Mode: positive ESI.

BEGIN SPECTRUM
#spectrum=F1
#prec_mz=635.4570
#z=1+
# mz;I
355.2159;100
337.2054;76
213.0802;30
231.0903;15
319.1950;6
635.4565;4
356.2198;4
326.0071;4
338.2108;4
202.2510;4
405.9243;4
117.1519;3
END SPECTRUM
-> No confident match or formula. RT 7.3 min.

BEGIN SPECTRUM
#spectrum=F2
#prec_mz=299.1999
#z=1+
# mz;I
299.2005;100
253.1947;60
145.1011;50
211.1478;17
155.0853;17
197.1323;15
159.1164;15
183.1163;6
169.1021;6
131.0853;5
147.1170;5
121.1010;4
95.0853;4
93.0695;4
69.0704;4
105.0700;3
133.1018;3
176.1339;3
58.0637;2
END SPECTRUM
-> The ion is C20H27O2+. Class: Prenol lipids. Confidence 1.00. RT 7.9 min.
Assigned peaks: 299.2005 = C20H27O2+ precursor; 253.1947 = C19H25+ (loss of CH2O2); 211.1478 = C16H19+ (loss of C4H8O2); 197.1323 = C15H17+; 183.1163 = C14H15+; 169.1021 = C13H13+; 159.1164 = C12H15+; 155.0853 = C12H11+; 147.1170 = C11H15+; 145.1011 = C11H13+; 133.1018 = C10H13+; 131.0853 = C10H11+; 121.1010 = C9H13+; 105.0700 = C8H9+; 95.0853 = C7H11+; 93.0695 = C7H9+; 69.0704 = C5H9+
Chance of each structure for C20H28O3 [M+H-H2O]+: CC(C)(O)c1ccc2c(c1)CCC1C(C)(C(=O)O)CCCC21C 0.30; CC(C)c1ccc2c(c1)C(O)CC1C(C)(C(=O)O)CCCC21C 0.11; none of these 0.59

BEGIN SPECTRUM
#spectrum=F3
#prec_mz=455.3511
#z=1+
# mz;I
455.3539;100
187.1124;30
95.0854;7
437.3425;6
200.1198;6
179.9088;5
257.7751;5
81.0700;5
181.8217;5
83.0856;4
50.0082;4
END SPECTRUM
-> The ion is C30H47O3+. Confidence 0.94. RT 7.9 min.
Assigned peaks: 455.3539 = C30H47O3+ precursor; 437.3425 = C30H45O2+ (loss of H2O); 200.1198 = C14H16O+•; 187.1124 = C13H15O+; 95.0854 = C7H11+; 83.0856 = C6H11+; 81.0700 = C6H9+

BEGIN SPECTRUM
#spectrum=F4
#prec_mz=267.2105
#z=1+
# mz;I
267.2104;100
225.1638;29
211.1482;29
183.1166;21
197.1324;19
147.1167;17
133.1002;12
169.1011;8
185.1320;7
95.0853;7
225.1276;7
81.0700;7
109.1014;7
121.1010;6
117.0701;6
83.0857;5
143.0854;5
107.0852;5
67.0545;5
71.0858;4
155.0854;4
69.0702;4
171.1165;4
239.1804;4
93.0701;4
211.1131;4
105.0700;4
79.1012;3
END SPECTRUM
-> The ion is C20H27+. Confidence 1.00. RT 7.5 min.
Assigned peaks: 267.2104 = C20H27+ precursor; 239.1804 = C18H23+ (loss of C2H4); 225.1638 = C17H21+ (loss of C3H6); 211.1482 = C16H19+ (loss of C4H8); 197.1324 = C15H17+ (loss of C5H10); 185.1320 = C14H17+ (loss of C6H10); 183.1166 = C14H15+ (loss of C6H12); 171.1165 = C13H15+ (loss of C7H12); 169.1011 = C13H13+ (loss of C7H14); 155.0854 = C12H11+; 147.1167 = C11H15+; 143.0854 = C11H11+; 133.1002 = C10H13+; 121.1010 = C9H13+; 117.0701 = C9H9+; 109.1014 = C8H13+; 107.0852 = C8H11+; 105.0700 = C8H9+; 95.0853 = C7H11+; 93.0701 = C7H9+; 83.0857 = C6H11+; 81.0700 = C6H9+; 71.0858 = C5H11+; 69.0702 = C5H9+; 67.0545 = C5H7+

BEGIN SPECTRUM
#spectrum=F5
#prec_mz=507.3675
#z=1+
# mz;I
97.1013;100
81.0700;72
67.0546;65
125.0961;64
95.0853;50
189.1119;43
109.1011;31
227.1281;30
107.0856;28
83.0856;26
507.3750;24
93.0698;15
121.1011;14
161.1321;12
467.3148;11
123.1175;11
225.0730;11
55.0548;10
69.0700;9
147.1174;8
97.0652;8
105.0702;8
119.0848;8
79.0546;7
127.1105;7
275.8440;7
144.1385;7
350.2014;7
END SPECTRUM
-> The ion is C30H51O6+. Confidence 0.98. RT 7.0 min.
Assigned peaks: 227.1281 = C12H19O4+; 189.1119 = C9H17O4+; 161.1321 = C12H17+; 147.1174 = C11H15+; 125.0961 = C8H13O+; 123.1175 = C9H15+; 121.1011 = C9H13+; 119.0848 = C9H11+; 109.1011 = C8H13+; 107.0856 = C8H11+; 105.0702 = C8H9+; 97.1013 = C7H13+; 97.0652 = C6H9O+; 95.0853 = C7H11+; 93.0698 = C7H9+; 83.0856 = C6H11+; 81.0700 = C6H9+; 79.0546 = C6H7+; 69.0700 = C5H9+; 67.0546 = C5H7+; 55.0548 = C4H7+

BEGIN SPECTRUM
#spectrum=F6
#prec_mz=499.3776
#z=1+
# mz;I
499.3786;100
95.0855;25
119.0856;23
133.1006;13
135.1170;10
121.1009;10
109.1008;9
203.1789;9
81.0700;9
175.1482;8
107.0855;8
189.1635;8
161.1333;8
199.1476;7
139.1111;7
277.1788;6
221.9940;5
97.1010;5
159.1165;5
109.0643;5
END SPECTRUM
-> The ion is C32H51O4+. Confidence 0.99. RT 7.7 min.
Assigned peaks: 499.3786 = C32H51O4+ precursor; 203.1789 = C15H23+; 199.1476 = C15H19+; 189.1635 = C14H21+; 175.1482 = C13H19+; 161.1333 = C12H17+; 159.1165 = C12H15+; 139.1111 = C9H15O+; 135.1170 = C10H15+; 133.1006 = C10H13+; 121.1009 = C9H13+; 119.0856 = C9H11+; 109.1008 = C8H13+; 109.0643 = C7H9O+; 107.0855 = C8H11+; 97.1010 = C7H13+; 95.0855 = C7H11+; 81.0700 = C6H9+

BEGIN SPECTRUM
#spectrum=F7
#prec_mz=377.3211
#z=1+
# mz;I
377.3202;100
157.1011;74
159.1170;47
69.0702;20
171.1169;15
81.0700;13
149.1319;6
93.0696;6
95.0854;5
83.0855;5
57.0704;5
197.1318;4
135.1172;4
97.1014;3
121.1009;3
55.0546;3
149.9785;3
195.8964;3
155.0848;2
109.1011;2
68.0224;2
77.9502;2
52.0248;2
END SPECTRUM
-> The ion is C28H41+. Confidence 0.99. RT 7.6 min.
Assigned peaks: 377.3202 = C28H41+ precursor; 197.1318 = C15H17+; 171.1169 = C13H15+; 159.1170 = C12H15+; 157.1011 = C12H13+; 149.1319 = C11H17+; 135.1172 = C10H15+; 121.1009 = C9H13+; 97.1014 = C7H13+; 95.0854 = C7H11+; 93.0696 = C7H9+; 83.0855 = C6H11+; 81.0700 = C6H9+; 69.0702 = C5H9+; 57.0704 = C4H9+; 55.0546 = C4H7+
Chance of each structure for C28H44O2 [M+H-2H2O]+: CC1=C(C=CC2=CCCC3(C)C2CCC3C(C)C=CC(C)C(C)C)CC(O)CC1O 0.06; CC(C)C(C)C=CC(C)C1CCC2C3=C(CCC21C)C1(C)CCC(O)CC1(O)C=C3 (in silico) 0.05; none of these 0.89

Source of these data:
Source given for the study: C57BL/6N
Instrument: Q Exactive
Preparation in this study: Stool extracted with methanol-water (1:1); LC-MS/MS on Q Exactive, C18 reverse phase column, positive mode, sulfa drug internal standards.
This injection: extract: methanol-water (1:1); latitude and longitude as deposited: 42.06 N, 87.67 W; time: surgery; method: C18 reverse phase, positive mode, Q Exactive; material: rodent bedding
Title: ONR Primary - Stool
MassIVE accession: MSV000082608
